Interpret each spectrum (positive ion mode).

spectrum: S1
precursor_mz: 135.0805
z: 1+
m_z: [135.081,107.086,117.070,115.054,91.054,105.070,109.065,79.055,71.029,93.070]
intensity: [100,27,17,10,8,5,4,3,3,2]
Main product ions: 117.070 C9H9+, 107.086 C8H11+. Ion formula C9H11O+; adduct and structure open. Confidence 1.00. Retention 8.3 min.

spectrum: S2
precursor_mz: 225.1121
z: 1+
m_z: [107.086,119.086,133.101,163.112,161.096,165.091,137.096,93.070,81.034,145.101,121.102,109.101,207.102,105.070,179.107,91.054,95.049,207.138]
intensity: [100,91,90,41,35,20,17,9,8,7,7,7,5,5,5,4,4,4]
Assigned ions: 119.086 C9H11+, 107.086 C8H11+. Ion C12H17O4+, likely [M+H]+ of C12H16O4; structure open. Confidence 0.80. Retention 8.3 min.

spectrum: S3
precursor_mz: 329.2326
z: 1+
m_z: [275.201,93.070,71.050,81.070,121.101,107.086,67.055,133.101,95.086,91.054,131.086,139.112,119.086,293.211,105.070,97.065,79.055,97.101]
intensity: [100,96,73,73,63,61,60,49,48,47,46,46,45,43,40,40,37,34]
Fragment formulas: 275.201 C18H27O2+, 93.070 C7H9+, 81.070 C6H9+, 71.050 C4H7O+. Ion C18H33O5+, likely [M+H]+ of C18H32O5; structure open. Confidence 0.83. Retention 8.3 min.

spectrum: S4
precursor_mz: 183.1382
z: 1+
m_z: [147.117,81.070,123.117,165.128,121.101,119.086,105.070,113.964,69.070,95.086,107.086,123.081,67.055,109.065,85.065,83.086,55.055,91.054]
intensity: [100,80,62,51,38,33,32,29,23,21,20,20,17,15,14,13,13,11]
Main product ions: 165.128 C11H17O+, 147.117 C11H15+, 123.117 C9H15+, 81.070 C6H9+. Ion formula C11H19O2+; adduct and structure open. Confidence 1.00. Retention 8.4 min.

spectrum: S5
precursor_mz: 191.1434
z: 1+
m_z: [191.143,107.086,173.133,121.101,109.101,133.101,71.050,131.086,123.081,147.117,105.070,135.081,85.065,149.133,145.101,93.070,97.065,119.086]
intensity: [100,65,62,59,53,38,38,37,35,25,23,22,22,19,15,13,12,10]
Fragments: 173.133 C13H17+, 121.101 C9H13+, 107.086 C8H11+. Ion formula C13H19O+; adduct and structure open. Confidence 1.00. Retention 8.4 min.
Structure candidates for C13H18O [M+H]+, most likely first: 4-(2,6,6-trimethylcyclohex-2-en-1-ylidene)but-3-en-2-one, CC(=O)C=C=C1C(C)=CCCC1(C)C, p=0.25 | 4-(6,6-dimethyl-2-bicyclo[3.1.1]hept-2-enyl)but-3-en-2-one, CC(=O)C=CC1=CCC2CC1C2(C)C, p=0.07 | 6,10-dimethylundeca-3,5,7,9-tetraen-2-one, CC(=O)C=CC=C(C)C=CC=C(C)C, p=0.04 | CC(=O)C=CC1=C(C)CC2C1C2(C)C, p=0.04 | none of these, p=0.60

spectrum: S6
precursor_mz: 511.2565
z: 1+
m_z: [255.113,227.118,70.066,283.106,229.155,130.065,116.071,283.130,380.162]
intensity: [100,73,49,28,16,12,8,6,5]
Assigned ions: 255.113 C15H15N2O2+, 229.155 C11H21N2O3+, 227.118 C14H15N2O+, 130.065 C9H8N+, 116.071 C5H10NO2+, 70.066 C4H8N+. Ion C27H35N4O6+, likely [M+H]+ of C27H34N4O6; structure open. Confidence 0.95. Retention 8.4 min.

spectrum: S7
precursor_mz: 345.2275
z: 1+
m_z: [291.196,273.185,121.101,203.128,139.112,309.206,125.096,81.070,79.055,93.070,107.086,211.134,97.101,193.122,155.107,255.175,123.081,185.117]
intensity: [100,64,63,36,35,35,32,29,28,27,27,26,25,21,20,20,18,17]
Peaks explained: 291.196 C18H27O3+, 273.185 C18H25O2+, 203.128 C10H19O4+, 121.101 C9H13+. Ion C18H33O6+, likely [M+H]+ of C18H32O6; structure open. Confidence 0.97. Retention 8.5 min.
Structure candidates for C18H32O6 [M+H]+, most likely first: delta14-9-PhytoF, CCC(O)C=CC(O)C1CC(O)C(CCCCCCCC(=O)O)O1, p=0.13 | FA 18:2+4O, CCC(O)C1CC(O)C(C=CC(O)CCCCCCCC(=O)O)O1, p=0.08 | delta10-13-PhytoF, CCC1OC(C(O)C=CC(O)CCCCCCCC(=O)O)CC1O, p=0.06 | delta14-10-PhytoF, CCC(O)C=CC1OC(C(O)CCCCCCCC(=O)O)CC1O, p=0.04 | none of these, p=0.69

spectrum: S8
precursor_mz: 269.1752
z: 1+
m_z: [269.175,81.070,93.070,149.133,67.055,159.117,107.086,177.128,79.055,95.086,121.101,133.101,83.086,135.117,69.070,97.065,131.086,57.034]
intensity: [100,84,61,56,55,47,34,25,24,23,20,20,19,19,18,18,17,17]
Peaks explained: 149.133 C11H17+, 93.070 C7H9+, 81.070 C6H9+. Ion formula C15H25O4+; adduct and structure open. Confidence 1.00. Retention 8.5 min.

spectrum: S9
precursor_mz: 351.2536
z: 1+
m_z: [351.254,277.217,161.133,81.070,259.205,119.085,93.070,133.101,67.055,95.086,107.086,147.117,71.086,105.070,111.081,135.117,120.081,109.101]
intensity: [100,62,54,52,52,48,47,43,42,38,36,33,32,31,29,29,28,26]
Main product ions: 277.217 C18H29O2+, 161.133 C12H17+, 133.101 C10H13+, 119.085 C9H11+, 93.070 C7H9+, 81.070 C6H9+. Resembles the [M+H]+ spectrum of FA 18:3;O (m/z 295.2268); the precursor differs by +C3H4O. So [M+H]+ of C21H34O4. The link is tentative. Retention 8.5 min.

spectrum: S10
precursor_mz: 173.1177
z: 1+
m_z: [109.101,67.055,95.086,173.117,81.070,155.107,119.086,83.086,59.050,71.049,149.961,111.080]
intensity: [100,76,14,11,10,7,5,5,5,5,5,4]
Fragment formulas: 109.101 C8H13+, 95.086 C7H11+, 67.055 C5H7+. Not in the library, but it fragments like FA 9:2 offset by +18.0106 = +H2O. Ion formula C9H17O3+. Probably water added: a hydrated form, or a less dehydrated ion of the same compound; the site is not known. The formula is firmer than the structure. Retention 8.6 min.

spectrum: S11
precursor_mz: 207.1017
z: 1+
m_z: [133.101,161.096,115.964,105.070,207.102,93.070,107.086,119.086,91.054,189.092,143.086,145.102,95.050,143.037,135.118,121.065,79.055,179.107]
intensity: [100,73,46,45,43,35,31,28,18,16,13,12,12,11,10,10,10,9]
Fragments: 161.096 C11H13O+, 133.101 C10H13+, 105.070 C8H9+. Ion formula C12H15O3+; adduct and structure open. Confidence 1.00. Retention 8.6 min.

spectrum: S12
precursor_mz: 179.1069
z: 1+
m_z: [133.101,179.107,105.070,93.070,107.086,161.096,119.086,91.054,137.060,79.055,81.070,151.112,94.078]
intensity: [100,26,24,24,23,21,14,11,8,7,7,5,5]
Main product ions: 133.101 C10H13+, 105.070 C8H9+, 93.070 C7H9+. Ion C11H15O2+, likely [M+H]+ of C11H14O2; structure open. Confidence 0.76. Retention 8.6 min.
Structure candidates, most likely first: Loliolide, CC1(C)CC(O)CC2(C)OC(=O)C=C12 as [M+H-H2O]+, p=0.19 | 4a,7-dimethyl-6,8a-dihydro-5H-chromen-2-one, CC1=CC2OC(=O)C=CC2(C)CC1 as [M+H]+, p=0.04 | none of these, p=0.77

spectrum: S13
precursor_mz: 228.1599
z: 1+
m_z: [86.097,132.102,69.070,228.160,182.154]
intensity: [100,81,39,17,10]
Main product ions: 132.102 C6H14NO2+, 86.097 C5H12N+. Ion formula C12H22NO3+; adduct and structure open. Class: Carboxylic acids and derivatives. Confidence 1.00. Retention 8.7 min.

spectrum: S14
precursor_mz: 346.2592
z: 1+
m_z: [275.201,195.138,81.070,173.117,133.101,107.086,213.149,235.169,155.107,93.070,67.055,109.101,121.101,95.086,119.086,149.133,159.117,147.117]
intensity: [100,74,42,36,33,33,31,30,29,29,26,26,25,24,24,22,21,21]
Main product ions: 275.201 C18H27O2+, 173.117 C9H17O3+, 133.101 C10H13+, 81.070 C6H9+. Ion C18H36NO5+, likely [M+NH4]+ of C18H32O5; structure open. Class: Fatty Acyls. Confidence 0.98. Retention 8.7 min.

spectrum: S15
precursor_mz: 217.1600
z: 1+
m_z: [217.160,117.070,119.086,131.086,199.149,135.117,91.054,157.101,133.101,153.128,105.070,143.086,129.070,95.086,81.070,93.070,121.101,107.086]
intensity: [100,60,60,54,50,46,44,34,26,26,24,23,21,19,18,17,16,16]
Main product ions: 199.149 C15H19+, 131.086 C10H11+, 119.086 C9H11+, 117.070 C9H9+. Ion formula C15H21O+; adduct and structure open. Confidence 1.00. Retention 8.8 min.

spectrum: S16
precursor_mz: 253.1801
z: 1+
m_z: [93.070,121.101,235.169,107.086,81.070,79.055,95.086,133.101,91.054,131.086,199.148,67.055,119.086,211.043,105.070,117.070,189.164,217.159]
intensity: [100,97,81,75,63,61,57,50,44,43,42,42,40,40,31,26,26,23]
Peaks explained: 235.169 C15H23O2+, 121.101 C9H13+, 107.086 C8H11+, 93.070 C7H9+. Ion formula C15H25O3+; adduct and structure open. Confidence 1.00. Retention 8.8 min.

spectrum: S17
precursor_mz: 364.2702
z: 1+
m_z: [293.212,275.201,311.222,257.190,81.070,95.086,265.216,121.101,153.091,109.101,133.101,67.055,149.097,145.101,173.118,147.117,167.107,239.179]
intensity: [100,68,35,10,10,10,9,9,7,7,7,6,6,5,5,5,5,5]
Main product ions: 311.222 C18H31O4+, 293.212 C18H29O3+, 275.201 C18H27O2+, 265.216 C17H29O2+, 95.086 C7H11+, 81.070 C6H9+. Ion C18H38NO6+, likely [M+NH4]+ of C18H34O6; structure open. Class: Fatty Acyls. Confidence 0.99. Retention 8.9 min.
Structure candidates for C18H34O6 [M+NH4]+, most likely first: Phloionic acid, O=C(O)CCCCCCCC(O)C(O)CCCCCCCC(=O)O, p=0.30 | none of these, p=0.70

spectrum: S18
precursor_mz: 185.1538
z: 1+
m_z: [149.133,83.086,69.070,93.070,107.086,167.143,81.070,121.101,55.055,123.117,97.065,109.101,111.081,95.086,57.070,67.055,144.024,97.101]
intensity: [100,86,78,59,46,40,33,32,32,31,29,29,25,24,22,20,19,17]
Losses: H4O2 (two waters) to 149.133. Formula C11H20O2, ion [M+H]+. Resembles delta-Undecalactone (CCCCCCC1CCCC(=O)O1) but not peak for peak; possibly an isomer. The isomer gamma-Undecalactone (CCCCCCCC1CCC(=O)O1) fits about as well. Belongs to Organoheterocyclic compounds > Lactones. Retention 8.9 min.

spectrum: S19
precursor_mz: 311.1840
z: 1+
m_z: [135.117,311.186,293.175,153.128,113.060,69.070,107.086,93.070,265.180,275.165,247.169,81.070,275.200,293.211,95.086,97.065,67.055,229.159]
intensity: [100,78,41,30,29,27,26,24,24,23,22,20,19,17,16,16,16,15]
Assigned ions: 293.175 C17H25O4+, 153.128 C10H17O+, 135.117 C10H15+, 113.060 C6H9O2+. Ion formula C17H27O5+; adduct and structure open. Confidence 0.98. Retention 8.9 min.

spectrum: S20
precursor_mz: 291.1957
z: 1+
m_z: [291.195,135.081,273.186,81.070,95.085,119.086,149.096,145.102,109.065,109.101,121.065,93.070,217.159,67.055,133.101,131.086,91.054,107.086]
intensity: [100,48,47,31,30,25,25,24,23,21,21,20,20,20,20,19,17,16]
Main product ions: 273.186 C18H25O2+, 149.096 C10H13O+, 135.081 C9H11O+, 119.086 C9H11+, 95.085 C7H11+, 81.070 C6H9+. Ion formula C18H27O3+; adduct and structure open. Confidence 1.00. Retention 9.0 min.

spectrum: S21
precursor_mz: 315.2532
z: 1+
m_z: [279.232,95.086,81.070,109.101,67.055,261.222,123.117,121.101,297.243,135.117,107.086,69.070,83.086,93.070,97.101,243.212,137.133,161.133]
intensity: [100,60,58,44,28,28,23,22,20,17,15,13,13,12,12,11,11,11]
Fragment formulas: 279.232 C18H31O2+, 95.086 C7H11+. Ion C18H35O4+, likely [M+H]+ of C18H34O4; structure open. Confidence 0.82. Retention 9.0 min.
Structure candidates for C18H34O4 [M+H]+, most likely first: 18-hydroxy-(9,10)-epoxy-octadecanoate, O=C(O)CCCCCCCC1OC1CCCCCCCCO, p=0.10 | none of these, p=0.90

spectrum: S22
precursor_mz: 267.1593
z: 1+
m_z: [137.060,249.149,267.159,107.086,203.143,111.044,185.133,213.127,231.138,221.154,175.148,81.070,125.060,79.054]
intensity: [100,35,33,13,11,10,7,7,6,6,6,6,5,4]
Assigned ions: 249.149 C15H21O3+, 203.143 C14H19O+, 185.133 C14H17+, 137.060 C8H9O2+, 111.044 C6H7O2+, 107.086 C8H11+. Ion formula C15H23O4+; adduct and structure open. Confidence 1.00. Retention 9.0 min.

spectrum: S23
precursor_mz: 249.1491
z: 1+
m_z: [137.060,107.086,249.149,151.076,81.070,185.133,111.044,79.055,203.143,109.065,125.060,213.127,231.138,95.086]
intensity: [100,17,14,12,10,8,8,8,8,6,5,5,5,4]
Assigned ions: 151.076 C9H11O2+, 137.060 C8H9O2+, 107.086 C8H11+, 81.070 C6H9+. Ion formula C15H21O3+; adduct and structure open. Confidence 1.00. Co-elutes with S22, which gives this ion as a fragment: possibly formed in the source. Retention 9.0 min.

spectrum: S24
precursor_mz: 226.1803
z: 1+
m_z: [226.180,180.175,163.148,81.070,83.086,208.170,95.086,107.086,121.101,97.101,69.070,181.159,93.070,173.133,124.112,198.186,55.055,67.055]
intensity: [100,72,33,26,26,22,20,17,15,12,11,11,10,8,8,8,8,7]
Fragments: 180.175 C12H22N+, 163.148 C12H19+. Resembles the [M+H-H2O]+ spectrum of FA 13:1;O2 (m/z 227.1642); the precursor differs by +HN -O. That gives C13H24NO2+. The formula is firmer than the structure. Retention 9.0 min.

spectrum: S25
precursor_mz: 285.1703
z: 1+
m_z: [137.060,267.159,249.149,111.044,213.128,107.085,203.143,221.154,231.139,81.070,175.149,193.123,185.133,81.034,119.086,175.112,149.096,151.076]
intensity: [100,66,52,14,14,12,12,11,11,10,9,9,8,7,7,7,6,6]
Main product ions: 267.159 C15H23O4+, 249.149 C15H21O3+, 137.060 C8H9O2+. Ion formula C15H25O5+; adduct and structure open. Confidence 1.00. Retention 9.0 min.

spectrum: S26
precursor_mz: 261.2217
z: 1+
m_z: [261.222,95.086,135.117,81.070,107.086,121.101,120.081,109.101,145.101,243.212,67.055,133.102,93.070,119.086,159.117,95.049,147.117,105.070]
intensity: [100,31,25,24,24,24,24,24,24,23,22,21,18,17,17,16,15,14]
Assigned ions: 135.117 C10H15+, 95.086 C7H11+, 81.070 C6H9+. Precursor ion composition C18H29O+; no structure assigned. Possibly an in-source product of S21. Retention 9.0 min.

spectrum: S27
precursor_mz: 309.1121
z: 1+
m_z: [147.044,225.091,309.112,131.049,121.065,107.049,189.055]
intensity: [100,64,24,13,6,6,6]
Marker ions: 147.044 coumaroyl acylium. [M+H]+, C19H16O4, O=C(C=Cc1ccc(O)cc1)CC(=O)C=Cc1ccc(O)cc1, Bisdemethoxycurcumin [level 2] Could also be 5-hydroxy-1,7-bis(4-hydroxyphenyl)hepta-1,4,6-trien-3-one (O=C(C=Cc1ccc(O)cc1)C=C(O)C=Cc1ccc(O)cc1). (Phenylpropanoids and polyketides > Diarylheptanoids). Retention 9.0 min.

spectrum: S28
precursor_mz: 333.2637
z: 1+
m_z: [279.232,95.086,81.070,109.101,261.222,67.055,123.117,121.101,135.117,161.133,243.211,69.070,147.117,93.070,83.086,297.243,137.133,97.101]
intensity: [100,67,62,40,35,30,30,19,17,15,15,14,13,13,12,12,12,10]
Peaks explained: 279.232 C18H31O2+, 95.086 C7H11+, 81.070 C6H9+. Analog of 13,14-dihydro Prostaglandin F1-alpha (CCCCCC(O)CCC1C(O)CC(O)C1CCCCCCC(=O)O); mass difference -26.0157, -C2H2. Formula C18H36O5, [M+H]+. Probably C2H2 fewer; the site is not known. The link is tentative. Retention 9.1 min.

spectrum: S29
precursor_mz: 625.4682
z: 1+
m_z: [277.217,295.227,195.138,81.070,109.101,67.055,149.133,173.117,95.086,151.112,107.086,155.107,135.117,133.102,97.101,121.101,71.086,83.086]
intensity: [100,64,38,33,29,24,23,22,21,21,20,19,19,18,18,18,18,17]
Fragments: 295.227 C18H31O3+, 277.217 C18H29O2+, 195.138 C12H19O2+, 109.101 C8H13+, 81.070 C6H9+, 67.055 C5H7+. Ion formula C36H65O8+; adduct and structure open. Confidence 0.96. Retention 9.1 min.

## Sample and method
Organism or sample type: Bacteroides thetaiotaomicron
Acquired on: Q Exactive
Preparation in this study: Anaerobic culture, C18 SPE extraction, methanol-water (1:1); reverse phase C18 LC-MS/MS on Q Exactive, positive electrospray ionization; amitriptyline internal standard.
Sample metadata: extract: C18 SPE, methanol-water (1:1); medium: PSB; strain: VPI-5482; treatment: Pickles extract; method: C18 reverse phase, positive mode, Q Exactive; time: 0 h
Project: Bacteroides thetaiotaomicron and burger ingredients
